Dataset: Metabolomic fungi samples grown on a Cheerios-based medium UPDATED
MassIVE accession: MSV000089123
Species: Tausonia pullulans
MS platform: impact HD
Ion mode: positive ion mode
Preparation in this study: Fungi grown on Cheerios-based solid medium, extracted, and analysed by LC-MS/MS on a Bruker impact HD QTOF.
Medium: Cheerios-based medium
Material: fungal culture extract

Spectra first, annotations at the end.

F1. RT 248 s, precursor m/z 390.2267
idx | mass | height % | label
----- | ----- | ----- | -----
1 | 114.0896 | 13 | C6H12NO+
2 | 131.0469 | 14 | C9H7O+
3 | 131.0840 | 100 | C10H11+
4 | 133.0266 | 89 | C8H5O2+
5 | 143.0845 | 9 | C11H11+
6 | 145.0992 | 40 | C11H13+
7 | 147.0428 | 9 | C9H7O2+
8 | 149.0580 | 18 | C9H9O2+
9 | 159.0789 | 11 | C11H11O+
10 | 161.0588 | 36 | C10H9O2+
11 | 163.0745 | 8 | C10H11O2+
12 | 171.0786 | 9 | C12H11O+
13 | 175.0736 | 8 | C11H11O2+
14 | 195.1153 | 9 | C15H15+
15 | 203.1423 | 9 | 
16 | 213.1254 | 14 | C15H17O+
17 | 231.1369 | 52 | C15H19O2+
18 | 232.1403 | 9 | 
F2. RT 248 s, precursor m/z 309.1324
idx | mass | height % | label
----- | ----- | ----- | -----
1 | 81.0686 | 20 | C6H9+
2 | 109.0995 | 46 | C8H13+
3 | 123.0063 | 24 | 
4 | 123.1144 | 77 | 
5 | 133.0631 | 15 | C9H9O+
6 | 133.1000 | 22 | C10H13+
7 | 151.1102 | 41 | C10H15O+
8 | 161.0604 | 21 | 
9 | 166.9968 | 31 | 
10 | 175.1103 | 37 | C12H15O+
11 | 193.1208 | 15 | C12H17O2+
12 | 199.1111 | 16 | 
13 | 203.1050 | 100 | C13H15O2+
14 | 204.1084 | 15 | 
15 | 213.0871 | 19 | 
16 | 221.1154 | 40 | C13H17O3+ loss of C3H4O3
17 | 227.1053 | 41 | C15H15O2+ loss of CH6O4
18 | 231.0999 | 23 | C14H15O3+ loss of C2H6O3
F3. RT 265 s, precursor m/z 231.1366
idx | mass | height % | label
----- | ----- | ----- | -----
1 | 91.0529 | 51 | C7H7+
2 | 103.0529 | 36 | C8H7+
3 | 105.0682 | 48 | C8H9+
4 | 117.0683 | 44 | C9H9+
5 | 128.0598 | 38 | 
6 | 129.0679 | 46 | C10H9+
7 | 131.0477 | 66 | C9H7O+
8 | 131.0837 | 82 | C10H11+
9 | 132.0546 | 25 | 
10 | 133.0265 | 100 | C8H5O2+ loss of C7H14
11 | 133.0625 | 28 | 
12 | 143.0477 | 26 | C10H7O+ loss of C5H12O
13 | 143.0834 | 41 | C11H11+ loss of C4H8O2
14 | 145.0992 | 41 | C11H13+ loss of C4H6O2
15 | 147.0425 | 30 | C9H7O2+ loss of C6H12
16 | 160.0503 | 39 | C10H8O2+•
17 | 161.0580 | 67 | C10H9O2+ loss of C5H10
18 | 231.1372 | 32 | C15H19O2+ precursor
F4. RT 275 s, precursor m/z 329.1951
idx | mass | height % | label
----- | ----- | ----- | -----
1 | 83.0844 | 9 | C6H11+
2 | 93.0681 | 9 | C7H9+
3 | 95.0840 | 12 | C7H11+
4 | 97.0635 | 7 | C6H9O+
5 | 97.0996 | 9 | 
6 | 101.0219 | 9 | C4H5O3+
7 | 107.0842 | 11 | C8H11+
8 | 109.0992 | 10 | C8H13+
9 | 121.0996 | 19 | C9H13+
10 | 131.0836 | 8 | C10H11+
11 | 135.0792 | 7 | C9H11O+
12 | 135.1152 | 19 | C10H15+
13 | 191.1782 | 23 | C14H23+
14 | 209.1888 | 100 | C14H25O+
15 | 210.1920 | 12 | 
16 | 237.1844 | 16 | 
17 | 255.1941 | 22 | C15H27O3+ loss of C2H2O3
18 | 265.1788 | 16 | 
F5. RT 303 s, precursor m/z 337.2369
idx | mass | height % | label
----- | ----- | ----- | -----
1 | 97.0994 | 46 | C7H13+
2 | 107.0845 | 65 | C8H11+
3 | 109.0994 | 48 | C8H13+
4 | 119.0842 | 68 | C9H11+
5 | 121.0993 | 87 | C9H13+
6 | 133.1001 | 100 | C10H13+
7 | 145.0983 | 54 | 
8 | 147.1142 | 74 | 
9 | 151.1101 | 100 | C10H15O+
10 | 161.1304 | 54 | C12H17+
11 | 175.1094 | 53 | C12H15O+
12 | 175.1482 | 60 | 
13 | 185.1311 | 83 | C14H17+
14 | 193.0859 | 62 | 
15 | 203.1420 | 63 | C14H19O+
16 | 231.1368 | 75 | 
17 | 249.1484 | 81 | 
18 | 301.2172 | 60 | 
F6. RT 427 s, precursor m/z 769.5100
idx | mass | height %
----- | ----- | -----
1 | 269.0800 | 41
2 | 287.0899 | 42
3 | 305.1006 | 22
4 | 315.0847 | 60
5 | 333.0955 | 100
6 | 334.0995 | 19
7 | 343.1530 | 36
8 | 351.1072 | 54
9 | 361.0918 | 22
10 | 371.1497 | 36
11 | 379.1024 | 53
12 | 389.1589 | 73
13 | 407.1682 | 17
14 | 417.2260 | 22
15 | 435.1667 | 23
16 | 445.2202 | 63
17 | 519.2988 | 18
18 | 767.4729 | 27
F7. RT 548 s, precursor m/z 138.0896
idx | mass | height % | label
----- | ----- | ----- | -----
1 | 77.0397 | 3 | 
2 | 80.0489 | 5 | C5H6N+ loss of C3H6O
3 | 94.0637 | 21 | C6H8N+ loss of C2H4O
4 | 95.0713 | 14 | 
5 | 96.0775 | 6 | 
6 | 105.0300 | 3 | 
7 | 105.0454 | 5 | 
8 | 106.0630 | 6 | 
9 | 107.0711 | 3 | 
10 | 108.0797 | 18 | C7H10N+ loss of CH2O
11 | 109.0844 | 3 | 
12 | 120.0802 | 11 | C8H10N+ loss of H2O
13 | 121.0872 | 44 | C8H11N+•
14 | 122.0930 | 4 | 
15 | 123.0648 | 8 | 
16 | 136.0721 | 4 | 
17 | 136.1086 | 3 | 
18 | 138.0898 | 100 | C8H12NO+ precursor

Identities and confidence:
F1 (390.2267): Composition C22H32NO5+; not identified further. Likely class: Naphthofurans.
F2 (309.1324): C16H21O6+; most likely C16H20O6 as [M+H]+. No structure assigned.
Chance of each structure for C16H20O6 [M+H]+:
  0.18 nodulisporacid A, CCC(C)CC1(C)C=CC(=C2C(=O)OC(CC(=O)O)C2=O)O1
  0.82 other
F3 (231.1366): Ion formula probably C15H19O2+.
F4 (329.1951): Level 3: C17H28O6 | [M+H]+ | 2-[(1S)-1-carboxyundecyl]-5-oxotetrahydrofuran-2-carboxylic acid or isomer | CCCCCCCCCCC(C(=O)O)C1(C(=O)O)CCC(=O)O1 The spectrum does not place double bonds or branches.
F5 (337.2369): Composition C20H33O4+; not identified further.
F6 (769.5100): Unknown.
F7 (138.0896): C8H12NO+; most likely C8H11NO as [M+H]+. No structure assigned.
